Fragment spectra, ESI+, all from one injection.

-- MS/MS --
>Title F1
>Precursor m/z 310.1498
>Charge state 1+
[59.0496,8] C3H7O+
[70.0654,4]
[89.0598,13] C4H9O2+
[131.0703,36] C6H11O3+
[145.0495,6] C6H9O4+
[203.0913,100] C9H15O5+
[275.1125,22] C12H19O7+ (loss of H2O + NH3)
ID: Likely formula C12H20O8 ([M+NH4]+, ion C12H24NO8+). It comes off at 6.1 min.

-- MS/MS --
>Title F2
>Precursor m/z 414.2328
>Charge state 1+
[69.0339,41] C4H5O+
[70.0654,25]
[85.0285,63] C4H5O2+
[86.0965,16]
[87.0442,45] C4H7O2+
[97.0285,67] C5H5O2+
[115.0390,100] C5H7O3+
[120.0809,7]
[127.0389,25] C6H7O3+
[133.0495,61] C5H9O4+
[145.0493,32] C6H9O4+
[150.0759,12] C5H12NO4+
[163.0601,10] C6H11O5+
[297.1446,14]
ID: Composition C17H36NO10+; not identified further. Likely class: Fatty Acyls. It comes off at 6.2 min.

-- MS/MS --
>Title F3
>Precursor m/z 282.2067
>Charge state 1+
[136.1122,16] C9H14N+
[178.1591,8] C12H20N+
[182.1177,38] C10H16NO2+
[224.1647,100] C13H22NO2+ (loss of C3H6O)
[282.2066,55] precursor
ID: Best formula C16H27NO3 as [M+H]+; not identified further. It comes off at 6.2 min.

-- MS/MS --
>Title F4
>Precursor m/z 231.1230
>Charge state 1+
[69.0702,100] C5H9+
[86.0965,4]
[89.0599,14] C4H9O2+
[91.0390,4] C3H7O3+
[93.0700,5] C7H9+
[135.1169,6] C10H15+ (loss of CH4O5)
[177.1276,5]
[231.1228,16] precursor
ID: Composition C11H19O5+; not identified further. It comes off at 6.3 min.

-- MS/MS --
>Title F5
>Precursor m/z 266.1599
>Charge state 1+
[69.0702,43] C5H9+
[77.0600,5] C3H9O2+
[87.0805,7] C5H11O+
[105.0547,14] C4H9O3+
[159.1017,100] C8H15O3+
[231.1226,4] C11H19O5+ (loss of H2O + NH3)
ID: Composition C11H24NO6+; not identified further. It comes off at 6.5 min.

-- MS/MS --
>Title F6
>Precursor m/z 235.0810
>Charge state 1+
[63.0445,46] C2H7O2+
[89.0598,38] C4H9O2+
[91.0390,100] C3H7O3+
[117.0546,27] C5H9O3+
[135.0650,6] C5H11O4+
[145.0495,4] C6H9O4+ (loss of C3H6O3)
ID: Composition C9H15O7+; not identified further. It comes off at 6.6 min.

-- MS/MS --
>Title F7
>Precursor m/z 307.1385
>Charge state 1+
[55.0547,6] C4H7+
[73.0651,25] C4H9O+
[89.0597,27] C4H9O2+
[91.0391,5] C3H7O3+
[145.0859,43] C7H13O3+
[217.1071,100] C10H17O5+ (loss of C3H6O3)
ID: Composition C13H23O8+; not identified further. It comes off at 6.8 min.

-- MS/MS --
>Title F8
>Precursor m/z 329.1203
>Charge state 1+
[73.0651,25] C4H9O+
[145.0860,72] C7H13O3+
[167.0681,9] C7H12NaO3+
[185.0421,70] C6H10NaO5+
[217.1075,9] C10H17O5+
[239.0889,4] C10H16NaO5+ (loss of C3H6O3)
[257.0634,12] C9H14NaO7+ (loss of C4H8O)
[285.0956,4] C11H18NaO7+ (loss of C2H4O)
[329.1208,100] precursor
ID: Likely formula C13H22O8 ([M+Na]+, ion C13H22NaO8+). It comes off at 6.8 min.

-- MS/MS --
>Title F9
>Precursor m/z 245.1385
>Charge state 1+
[86.0965,13]
[93.0700,18] C7H9+
[107.0855,21] C8H11+
[121.1012,62] C9H13+
[135.1168,24] C10H15+
[139.1118,30] C9H15O+
[145.1014,20] C11H13+
[163.1118,55] C11H15O+ (loss of CH6O4)
[169.0860,41] C9H13O3+ (loss of C3H8O2)
[181.1222,19] C11H17O2+ (loss of CH2O2 + H2O)
[185.1171,21] C10H17O3+ (loss of C2H4O2)
[191.1069,14] C12H15O2+ (loss of 3 H2O)
[227.1278,47] C12H19O4+ (loss of H2O)
[245.1388,100] precursor
ID: Precursor ion composition C12H21O5+; no structure assigned. It comes off at 6.9 min.

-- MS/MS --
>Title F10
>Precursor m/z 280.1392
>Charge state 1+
[63.0445,8] C2H7O2+
[73.0651,100] C4H9O+
[89.0598,39] C4H9O2+
[91.0390,23] C3H7O3+
[91.0754,28] C4H11O2+
[117.0544,12] C5H9O3+
[117.0911,11] C6H13O2+
[119.0703,58] C5H11O3+
[135.0655,8] C5H11O4+
[145.0496,20] C6H9O4+
[145.0860,19] C7H13O3+
[163.0964,16] C7H15O4+
[191.0909,14] C8H15O5+ (loss of C3H7NO2)
[245.1018,6] C11H17O6+ (loss of H2O + NH3)
ID: Composition C11H22NO7+; not identified further. It comes off at 7.0 min.

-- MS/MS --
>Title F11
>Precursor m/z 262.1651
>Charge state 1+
[91.8889,7]
[107.0856,13] C8H11+
[121.1011,21] C9H13+
[135.1165,11] C10H15+
[139.1120,9] C9H15O+
[163.1119,27] C11H15O+ (loss of CH9NO4)
[167.1070,7] C10H15O2+ (loss of C2H9NO3)
[169.0861,47] C9H13O3+ (loss of C3H11NO2)
[181.1223,20] C11H17O2+ (loss of CH7NO3)
[185.1173,10] C10H17O3+ (loss of C2H7NO2)
[191.1070,11] C12H15O2+ (loss of H9NO3)
[209.1174,19] C12H17O3+ (loss of 2 H2O + NH3)
[227.1278,58] C12H19O4+ (loss of H2O + NH3)
[245.1384,100] C12H21O5+ (loss of NH3)
ID: Composition C12H24NO5+; not identified further. It comes off at 7.0 min.

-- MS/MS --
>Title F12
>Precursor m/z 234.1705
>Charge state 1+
[71.0495,7] C4H7O+
[81.0700,7] C6H9+
[95.0856,77] C7H11+
[123.0803,42] C8H11O+
[141.0910,100] C8H13O2+ (loss of C3H11NO2)
[150.0578,4]
[155.1067,8] C9H15O2+ (loss of C2H9NO2)
[159.1017,57] C8H15O3+ (loss of C3H9NO)
[173.1174,76] C9H17O3+ (loss of C2H7NO)
ID: Likely formula C11H20O4 ([M+NH4]+, ion C11H24NO4+). It comes off at 7.1 min.

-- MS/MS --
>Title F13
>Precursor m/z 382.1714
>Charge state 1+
[59.0496,12] C3H7O+
[89.0598,13] C4H9O2+
[131.0703,100] C6H11O3+
[145.0496,8] C6H9O4+
[203.0913,39] C9H15O5+
[275.1125,51] C12H19O7+
ID: Likely formula C15H24O10 ([M+NH4]+, ion C15H28NO10+). Likely class: Carboxylic acids and derivatives. It comes off at 7.3 min.
Possible structures for C15H24O10 [M+NH4]+ (probability): CC(O)C(=O)OC(C)C(=O)OCCCOC(=O)C(C)OC(=O)C(C)O (0.35); CC(COC(=O)C(C)OC(=O)C(C)O)OC(=O)C(C)OC(=O)C(C)O (in silico) (0.09); none of these (0.56)

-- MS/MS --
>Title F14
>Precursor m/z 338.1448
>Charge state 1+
[59.0496,100] C3H7O+
[89.0597,92] C4H9O2+
[91.0390,98] C3H7O3+
[103.0754,65] C5H11O2+
[105.0547,35] C4H9O3+
[117.0546,58] C5H9O3+
[131.0703,57] C6H11O3+
[135.0652,43] C5H11O4+
[145.0496,57] C6H9O4+
[149.0808,46] C6H13O4+
[163.0601,37] C6H11O5+
[177.0758,43] C7H13O5+
[203.0914,26] C9H15O5+
[231.0866,28] C10H15O6+
ID: Composition C13H24NO9+; not identified further. Likely class: Carboxylic acids and derivatives. It comes off at 7.4 min.

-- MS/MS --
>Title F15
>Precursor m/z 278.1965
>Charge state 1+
[81.0337,9] C5H5O+
[91.8887,7]
[97.0649,10] C6H9O+
[113.0598,16] C6H9O2+
[115.0756,7] C6H11O2+
[120.0811,6]
[133.1012,7] C10H13+
[147.1168,10] C11H15+
[149.0964,8] C10H13O+
[157.1017,11]
[175.1120,14] C12H15O+
[193.1223,41] C12H17O2+ (loss of CH11NO3)
[211.1329,100] C12H19O3+ (loss of CH9NO2)
[225.1490,6] C13H21O3+ (loss of 2 H2O + NH3)
ID: Likely formula C13H24O5 ([M+NH4]+, ion C13H28NO5+). It comes off at 7.4 min.

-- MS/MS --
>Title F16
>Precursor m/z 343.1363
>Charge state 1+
[69.0702,48] C5H9+
[70.0653,4]
[81.0339,4] C5H5O+
[87.0806,14] C5H11O+
[97.0647,4] C6H9O+
[159.1016,62] C8H15O3+
[181.0834,10] C8H14NaO3+
[185.0421,62] C6H10NaO5+
[231.1229,6] C11H19O5+
[253.1043,7] C11H18NaO5+ (loss of C3H6O3)
[289.1797,5]
[299.1100,5] C12H20NaO7+ (loss of C2H4O)
[307.1900,4]
[343.1367,100] precursor
ID: Likely formula C14H24O8 ([M+Na]+, ion C14H24NaO8+). It comes off at 7.5 min.

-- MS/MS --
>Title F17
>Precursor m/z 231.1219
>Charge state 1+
[69.0702,100] C5H9+
[86.0964,4]
[89.0598,11] C4H9O2+
[91.0390,4] C3H7O3+
[231.1217,13] precursor
ID: Composition C11H19O5+; not identified further. It comes off at 7.5 min.

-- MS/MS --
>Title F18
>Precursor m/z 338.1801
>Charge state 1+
[63.0445,5] C2H7O2+
[69.0702,82] C5H9+
[87.0806,4] C5H11O+
[89.0598,18] C4H9O2+
[91.0390,19] C3H7O3+
[117.0548,10] C5H9O3+
[135.0650,6] C5H11O4+
[145.0497,7] C6H9O4+
[159.1017,35] C8H15O3+
[231.1228,100] C11H19O5+
[303.1439,18] C14H23O7+ (loss of H2O + NH3)
ID: Likely formula C14H24O8 ([M+NH4]+, ion C14H28NO8+). Likely class: Peptidomimetics. It comes off at 7.7 min.

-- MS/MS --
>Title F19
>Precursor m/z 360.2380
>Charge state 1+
[70.0655,11]
[81.0337,48] C5H5O+
[97.0650,9] C6H9O+
[107.0491,9] C7H7O+
[109.0649,34] C7H9O+
[113.0595,14] C6H9O2+
[123.0803,13] C8H11O+
[153.0910,100] C9H13O2+
[159.0802,11] C11H11O+
[185.1174,9] C10H17O3+
[235.1328,10]
[271.1694,8] C18H23O2+ (loss of H11NO4)
[289.1798,48] C18H25O3+ (loss of H9NO3)
[307.1898,34] C18H27O4+ (loss of 2 H2O + NH3)
ID: Likely formula C18H30O6 ([M+NH4]+, ion C18H34NO6+). It comes off at 7.8 min.

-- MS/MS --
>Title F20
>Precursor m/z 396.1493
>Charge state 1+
[63.0444,7] C2H7O2+
[89.0597,100] C4H9O2+
[91.0389,42] C3H7O3+
[117.0545,40] C5H9O3+
[135.0650,33] C5H11O4+
[145.0495,68] C6H9O4+
[145.0858,12] C7H13O3+
[163.0600,52] C6H11O5+
[189.0757,29] C8H13O5+
[217.0713,60] C9H13O6+
[217.1067,82] C10H17O5+
[235.0812,16] C9H15O7+
[261.0968,6] C11H17O7+
[289.0919,8] C12H17O8+
ID: Composition C15H26NO11+; not identified further. Likely class: Carboxylic acids and derivatives. It comes off at 7.8 min.

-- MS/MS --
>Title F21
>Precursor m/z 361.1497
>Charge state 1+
[55.0548,4] C4H7+
[70.0654,5]
[89.0598,100] C4H9O2+
[91.0392,6] C3H7O3+
[93.0699,4] C7H9+
[117.0544,4] C5H9O3+
[145.0496,66] C6H9O4+
[163.0601,5] C6H11O5+
[217.0709,34] C9H13O6+
[361.1495,11] precursor
ID: Best ion formula, uncertain: C16H25O9+. It comes off at 8.0 min.

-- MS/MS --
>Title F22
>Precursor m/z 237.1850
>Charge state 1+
[59.0496,7] C3H7O+
[81.0701,6] C6H9+
[93.0700,6] C7H9+
[105.0699,12] C8H9+
[109.0648,8] C7H9O+
[119.0855,20] C9H11+
[121.1012,100] C9H13+
[123.0804,8] C8H11O+
[161.1326,23] C12H17+ (loss of C3H8O2)
[179.1431,12] C12H19O+ (loss of C3H6O)
ID: Composition C15H25O2+; not identified further. It comes off at 8.1 min.

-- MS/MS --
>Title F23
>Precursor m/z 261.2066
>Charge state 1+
[69.0701,32] C5H9+
[81.0700,37] C6H9+
[83.0856,33] C6H11+
[95.0855,35] C7H11+
[97.1012,41] C7H13+
[107.0856,37] C8H11+
[109.1014,42] C8H13+
[120.0809,29]
[121.1011,28] C9H13+
[123.1167,35] C9H15+
[133.1013,42] C10H13+
[189.1640,100] C14H21+ (loss of H8O4)
[207.1745,62] C14H23O+ (loss of 3 H2O)
[225.1852,48] C14H25O2+ (loss of 2 H2O)
ID: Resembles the [M+H-H2O]+ spectrum of a known compound (CC1CCC2(CO)C(C(=O)O)=CCCC2C1(C)CCC(CO)CCO, m/z 337.2373); the precursor differs by -C6H4. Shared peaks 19, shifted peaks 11. Ion formula C14H29O4+. The link is tentative. It comes off at 8.1 min.

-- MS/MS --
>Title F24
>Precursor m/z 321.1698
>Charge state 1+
[67.0546,52] C5H7+
[79.0544,66] C6H7+
[91.0545,56] C7H7+
[93.0699,82] C7H9+
[95.0856,65] C7H11+
[107.0492,100] C7H7O+
[107.0857,50] C8H11+
[119.0855,92] C9H11+
[131.0856,53] C10H11+
[137.0959,94] C9H13O+
[149.0960,64] C10H13O+
[263.1635,86] C16H23O3+ (loss of C2H2O2)
[287.1645,52]
[305.1740,95]
ID: Composition C18H25O5+; not identified further. It comes off at 8.1 min.

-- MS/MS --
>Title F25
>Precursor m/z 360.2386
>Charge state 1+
[69.0702,35] C5H9+
[70.0654,36]
[71.0495,25] C4H7O+
[91.8877,26]
[97.0649,29] C6H9O+
[109.0647,25] C7H9O+
[115.0753,100] C6H11O2+
[159.0804,43] C11H11O+
[211.1327,29] C12H19O3+
[237.1489,79]
[271.1691,78] C18H23O2+ (loss of H11NO4)
[289.1798,93] C18H25O3+ (loss of H9NO3)
[307.1903,84] C18H27O4+ (loss of 2 H2O + NH3)
[325.2010,94] C18H29O5+ (loss of H2O + NH3)
ID: Composition C18H34NO6+; not identified further. It comes off at 8.2 min.

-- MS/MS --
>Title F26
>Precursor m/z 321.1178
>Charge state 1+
[77.0600,21] C3H9O2+
[89.0598,44] C4H9O2+
[91.8906,5]
[105.0547,100] C4H9O3+
[131.0702,20] C6H11O3+
[145.0495,26] C6H9O4+
[149.0807,5] C6H13O4+
[177.0763,11] C7H13O5+
[239.0952,10]
[247.1331,4]
[257.1070,9]
[303.1591,5]
ID: Best ion formula, uncertain: C13H21O9+. It comes off at 8.2 min.
Possible structures for C13H20O9 [M+H]+ (probability): COC(=O)C(C)OC(=O)C(C)OC(=O)C(C)OC(=O)C(C)O (in silico) (0.13); none of these (0.87)

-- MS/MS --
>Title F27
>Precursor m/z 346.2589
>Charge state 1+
[67.0546,31]
[81.0700,42]
[93.0699,26]
[95.0855,25]
[107.0855,41] C8H11+
[109.1012,47] C8H13+
[125.0961,24] C8H13O+
[133.1011,28] C10H13+
[149.1325,30] C11H17+
[155.1066,76] C9H15O2+
[173.1174,95] C9H17O3+
[195.1379,69]
[213.1483,27] C12H21O3+
[275.2006,100] C18H27O2+ (loss of H9NO3)
ID: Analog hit: FA 18:1;O3 | [M+NH4]+ | delta -2.0157 | -H2. (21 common, 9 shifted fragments) Formula C18H32O5, [M+NH4]+. Treat the relationship as a lead only. It comes off at 8.6 min.

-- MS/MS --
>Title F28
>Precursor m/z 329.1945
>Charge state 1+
[69.0703,19] C5H9+
[81.0701,21] C6H9+
[93.0700,17] C7H9+
[107.0858,25] C8H11+
[113.0599,23] C6H9O2+
[135.1168,87] C10H15+
[153.1274,27] C10H17O+
[229.1589,15] C16H21O+
[247.1696,17] C16H23O2+ (loss of CH6O4)
[265.1801,17] C16H25O3+ (loss of CH2O2 + H2O)
[275.2007,17]
[293.1751,64] C17H25O4+ (loss of 2 H2O)
[293.2110,25]
[311.1858,100] C17H27O5+ (loss of H2O)
ID: Composition C17H29O6+; not identified further. It comes off at 8.9 min.

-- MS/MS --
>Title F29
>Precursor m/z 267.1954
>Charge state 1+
[81.0700,16] C6H9+
[83.0856,18] C6H11+
[93.0699,19] C7H9+
[107.0855,20] C8H11+
[119.0855,16] C9H11+
[121.1011,52] C9H13+
[133.1011,25] C10H13+
[135.1167,21] C10H15+
[137.0960,39] C9H13O+
[151.1117,29] C10H15O+
[213.1637,18] C16H21+ (loss of 3 H2O)
[231.1743,23] C16H23O+ (loss of 2 H2O)
[249.1848,100] C16H25O2+ (loss of H2O)
[267.1953,26] precursor
ID: Composition C16H27O3+; not identified further. It comes off at 9.2 min.

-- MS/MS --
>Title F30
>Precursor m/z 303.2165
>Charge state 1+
[93.0699,10] C7H9+
[95.0856,6] C7H11+
[107.0855,9] C8H11+
[121.1012,25] C9H13+
[133.1012,8] C10H13+
[135.1168,11] C10H15+
[137.0961,9] C9H13O+
[147.1170,5] C11H15+
[151.1118,7] C10H15O+
[153.0910,6] C9H13O2+
[213.1639,8] C16H21+ (loss of H10O5)
[231.1744,10] C16H23O+ (loss of H8O4)
[249.1850,100] C16H25O2+ (loss of 3 H2O)
[267.1956,13] C16H27O3+ (loss of 2 H2O)
ID: Likely formula C16H30O5 ([M+H]+, ion C16H31O5+). Likely class: Fatty Acyls. It comes off at 9.2 min.

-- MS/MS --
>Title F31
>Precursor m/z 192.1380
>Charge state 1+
[100.0757,5] C5H10NO+ (loss of C7H8)
[119.0492,100] C8H7O+ (loss of C4H11N)
[128.0193,10]
[192.1382,91] precursor
ID: Composition C12H18NO+; not identified further. Likely class: Benzene and substituted derivatives. It comes off at 9.3 min.

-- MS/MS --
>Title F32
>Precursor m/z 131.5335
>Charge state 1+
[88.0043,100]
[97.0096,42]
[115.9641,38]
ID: Not annotated. It comes off at 9.8 min.

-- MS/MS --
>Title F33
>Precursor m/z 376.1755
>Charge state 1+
[235.0753,19]
[239.1065,9] C16H15O2+
[258.0881,13] C15H14O4+•
[267.1016,50] C17H15O3+
[268.0736,7]
[271.0962,9] C16H15O4+
[299.1278,68] C18H19O4+ (loss of C2H7NO2)
[309.1129,9] C19H17O4+ (loss of CH9NO2)
[341.0963,4]
[341.1384,100] C20H21O5+ (loss of H2O + NH3)
ID: Likely formula C20H22O6 ([M+NH4]+, ion C20H26NO6+). It comes off at 9.9 min.

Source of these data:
Species: Bacteroides thetaiotaomicron
MS platform: Q Exactive
Medium: PSB
Extract: C18 SPE, methanol-water (1:1)
Treatment: Pickles extract
Strain: VPI-5482
Time: 0 h
Method: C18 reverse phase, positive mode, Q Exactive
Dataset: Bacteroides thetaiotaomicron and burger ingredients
